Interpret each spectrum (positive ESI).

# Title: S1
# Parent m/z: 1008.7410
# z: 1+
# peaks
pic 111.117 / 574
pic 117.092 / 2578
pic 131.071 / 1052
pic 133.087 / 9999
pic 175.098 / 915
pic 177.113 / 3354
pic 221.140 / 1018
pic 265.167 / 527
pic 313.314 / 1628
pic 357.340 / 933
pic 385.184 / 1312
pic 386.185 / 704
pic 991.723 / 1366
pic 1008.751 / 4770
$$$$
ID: No confident match or formula. tR 718 s.

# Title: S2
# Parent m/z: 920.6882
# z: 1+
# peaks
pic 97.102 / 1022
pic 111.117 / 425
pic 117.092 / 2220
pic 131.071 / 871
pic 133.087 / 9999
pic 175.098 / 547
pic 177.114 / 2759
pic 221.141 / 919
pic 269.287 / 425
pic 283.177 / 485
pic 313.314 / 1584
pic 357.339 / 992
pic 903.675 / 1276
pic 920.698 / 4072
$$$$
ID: Unknown. tR 720 s.

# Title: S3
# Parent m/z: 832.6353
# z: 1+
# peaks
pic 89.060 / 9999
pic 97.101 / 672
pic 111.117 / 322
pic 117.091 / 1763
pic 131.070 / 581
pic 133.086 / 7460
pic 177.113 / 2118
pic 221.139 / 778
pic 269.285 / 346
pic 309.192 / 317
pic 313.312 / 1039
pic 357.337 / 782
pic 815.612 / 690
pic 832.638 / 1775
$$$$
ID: C42H90NO14+; most likely C42H86O14 as [M+NH4]+. No structure assigned. tR 722 s.
Structure candidates for C42H86O14 [M+NH4]+, most likely first: CCCCCCCCCCCCCCCCOCCOCCOCCOCCOCCOCCOCCOCCOCCOCCOCCOCCOCCO (0.30); not listed (0.70)

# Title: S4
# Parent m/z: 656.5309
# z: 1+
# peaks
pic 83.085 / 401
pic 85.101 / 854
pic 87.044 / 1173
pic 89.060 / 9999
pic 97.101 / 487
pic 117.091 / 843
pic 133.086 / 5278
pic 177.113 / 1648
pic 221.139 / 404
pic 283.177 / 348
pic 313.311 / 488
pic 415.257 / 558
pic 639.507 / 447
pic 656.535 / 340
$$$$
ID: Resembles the [M+NH4]+ spectrum of Polidocanol (CCCCCCCCCCCCOCCOCCOCCOCCOCCOCCOCCOCCOCCO, m/z 600.4681); the precursor differs by +C4H8. Ion C34H74NO10+, neutral C34H70O10. Reads as C4H8 more (longer chain). The formula is firmer than the structure. tR 726 s.

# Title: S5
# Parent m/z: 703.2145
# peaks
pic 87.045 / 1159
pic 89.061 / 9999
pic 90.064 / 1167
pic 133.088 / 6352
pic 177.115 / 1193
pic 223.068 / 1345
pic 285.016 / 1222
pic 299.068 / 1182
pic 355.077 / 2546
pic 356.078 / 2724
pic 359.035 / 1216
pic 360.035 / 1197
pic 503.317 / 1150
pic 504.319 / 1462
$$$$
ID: Unknown. tR 728 s.

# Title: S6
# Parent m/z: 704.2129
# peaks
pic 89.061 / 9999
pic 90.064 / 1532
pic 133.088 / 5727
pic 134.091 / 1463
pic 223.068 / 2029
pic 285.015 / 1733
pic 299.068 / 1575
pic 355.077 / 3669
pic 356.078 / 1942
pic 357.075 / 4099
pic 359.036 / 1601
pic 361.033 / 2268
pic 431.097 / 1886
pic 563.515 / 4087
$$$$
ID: Unknown. tR 728 s.

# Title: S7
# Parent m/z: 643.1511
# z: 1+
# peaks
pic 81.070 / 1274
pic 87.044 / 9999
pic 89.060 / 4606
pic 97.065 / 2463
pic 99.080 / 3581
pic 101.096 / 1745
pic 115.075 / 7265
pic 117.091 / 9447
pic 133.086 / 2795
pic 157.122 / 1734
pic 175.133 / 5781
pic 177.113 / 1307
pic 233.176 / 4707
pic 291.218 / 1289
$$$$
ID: Formula C27H30O18 ([M+H]+), rings plus double bonds: 13. No structure assigned. tR 728 s.

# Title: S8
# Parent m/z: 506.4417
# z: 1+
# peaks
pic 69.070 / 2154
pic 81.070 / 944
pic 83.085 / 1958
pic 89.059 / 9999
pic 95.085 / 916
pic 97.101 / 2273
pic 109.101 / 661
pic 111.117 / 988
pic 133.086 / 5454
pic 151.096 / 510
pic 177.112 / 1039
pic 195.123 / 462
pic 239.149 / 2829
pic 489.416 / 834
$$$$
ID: C28H60NO6+; most likely C28H56O6 as [M+NH4]+. No structure assigned. tR 730 s.
Structure candidates for C28H56O6 [M+NH4]+, most likely first: CCCCCCCCC=CCCCCCCCCOCCOCCOCCOCCOCCO (0.49); not listed (0.51)

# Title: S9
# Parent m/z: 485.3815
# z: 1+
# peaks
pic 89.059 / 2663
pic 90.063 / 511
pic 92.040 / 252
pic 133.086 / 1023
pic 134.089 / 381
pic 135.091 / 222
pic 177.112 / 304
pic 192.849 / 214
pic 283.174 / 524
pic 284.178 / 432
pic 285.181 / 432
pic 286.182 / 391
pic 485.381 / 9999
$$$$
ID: C26H54NaO6+; most likely C26H54O6 as [M+Na]+. No structure assigned. Class: Organooxygen compounds. This ion alone may not settle the call. tR 730 s.

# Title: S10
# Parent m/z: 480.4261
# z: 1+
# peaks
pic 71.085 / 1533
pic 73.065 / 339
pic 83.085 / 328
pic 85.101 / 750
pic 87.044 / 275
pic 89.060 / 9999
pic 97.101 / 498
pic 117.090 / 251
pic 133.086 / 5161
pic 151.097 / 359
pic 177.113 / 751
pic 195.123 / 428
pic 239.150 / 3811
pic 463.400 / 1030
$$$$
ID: C26H58NO6+; most likely C26H54O6 as [M+NH4]+. No structure assigned. Class: Organooxygen compounds. tR 730 s.
Structure candidates for C26H54O6 [M+NH4]+, most likely first: 2-[2-[2-[2-(2-hexadecoxyethoxy)ethoxy]ethoxy]ethoxy]ethanol, CCCCCCCCCCCCCCCCOCCOCCOCCOCCOCCO (0.48); not listed (0.52)

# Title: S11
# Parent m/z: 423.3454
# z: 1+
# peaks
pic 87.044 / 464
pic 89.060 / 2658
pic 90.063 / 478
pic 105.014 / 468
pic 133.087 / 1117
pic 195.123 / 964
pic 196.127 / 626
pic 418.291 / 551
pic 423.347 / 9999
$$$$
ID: C24H48NaO4+; most likely C24H48O4 as [M+Na]+. No structure assigned. Class: Organooxygen compounds. This ion alone may not settle the call. tR 732 s.

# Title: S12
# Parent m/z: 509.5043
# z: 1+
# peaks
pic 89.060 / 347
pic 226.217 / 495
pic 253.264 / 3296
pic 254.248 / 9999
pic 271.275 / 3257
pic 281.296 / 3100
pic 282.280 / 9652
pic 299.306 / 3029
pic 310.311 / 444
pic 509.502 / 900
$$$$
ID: C32H65N2O2+; most likely C32H64N2O2 as [M+H]+. No structure assigned. Class: Fatty Acyls. tR 741 s.
Structure candidates for C32H64N2O2 [M+H]+, most likely first: N-[2-(tetradecanoylamino)ethyl]hexadecanamide, CCCCCCCCCCCCCCCC(=O)NCCNC(=O)CCCCCCCCCCCCC (0.50); not listed (0.50)

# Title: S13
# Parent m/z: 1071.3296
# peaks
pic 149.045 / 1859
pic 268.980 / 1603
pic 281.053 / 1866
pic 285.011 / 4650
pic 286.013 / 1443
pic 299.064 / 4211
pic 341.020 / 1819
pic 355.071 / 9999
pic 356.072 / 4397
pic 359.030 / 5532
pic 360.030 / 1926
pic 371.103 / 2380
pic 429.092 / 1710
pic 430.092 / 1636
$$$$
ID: No annotation. tR 746 s.

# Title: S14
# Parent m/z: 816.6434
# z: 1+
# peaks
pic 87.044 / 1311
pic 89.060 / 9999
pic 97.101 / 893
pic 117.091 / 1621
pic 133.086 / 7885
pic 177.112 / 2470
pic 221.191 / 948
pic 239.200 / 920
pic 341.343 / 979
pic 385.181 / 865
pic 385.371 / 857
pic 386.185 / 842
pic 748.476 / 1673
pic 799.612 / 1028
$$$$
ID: C42H90NO13+; most likely C42H86O13 as [M+NH4]+. No structure assigned. tR 772 s.
Structure candidates for C42H86O13 [M+NH4]+, most likely first: CCCCCCCCCCCCCCCCCCOCCOCCOCCOCCOCCOCCOCCOCCOCCOCCOCCOCCO (0.30); not listed (0.70)

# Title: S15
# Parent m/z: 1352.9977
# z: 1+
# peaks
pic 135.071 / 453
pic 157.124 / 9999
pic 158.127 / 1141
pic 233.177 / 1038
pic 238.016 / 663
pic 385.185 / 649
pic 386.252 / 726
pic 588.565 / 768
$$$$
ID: Unknown. tR 773 s.

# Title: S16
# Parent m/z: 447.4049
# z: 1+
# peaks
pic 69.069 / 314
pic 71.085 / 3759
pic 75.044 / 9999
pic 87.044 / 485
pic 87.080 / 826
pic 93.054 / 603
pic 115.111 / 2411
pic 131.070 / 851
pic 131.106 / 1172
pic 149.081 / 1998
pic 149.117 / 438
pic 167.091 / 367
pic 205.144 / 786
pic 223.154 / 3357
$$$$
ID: C26H55O5+; most likely C26H54O5 as [M+H]+. No structure assigned. tR 775 s.

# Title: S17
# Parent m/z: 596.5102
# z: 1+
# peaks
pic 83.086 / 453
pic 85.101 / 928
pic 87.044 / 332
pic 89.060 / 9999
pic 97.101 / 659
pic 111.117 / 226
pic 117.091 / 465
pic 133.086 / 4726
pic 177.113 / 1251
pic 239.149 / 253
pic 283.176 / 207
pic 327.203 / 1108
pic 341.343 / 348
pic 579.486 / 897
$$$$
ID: C32H70NO8+; most likely C32H66O8 as [M+NH4]+. No structure assigned. tR 778 s.
Structure candidates for C32H66O8 [M+NH4]+, most likely first: CCCCCCCCCCCCCCCCCCOCCOCCOCCOCCOCCOCCOCCO (0.51); not listed (0.49)

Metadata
Organism: Escherichia coli
Instrument: Orbitrap ID-X
Extract: XAD resin
Method: Orbitrap ID-X LC-MS/MS
Study: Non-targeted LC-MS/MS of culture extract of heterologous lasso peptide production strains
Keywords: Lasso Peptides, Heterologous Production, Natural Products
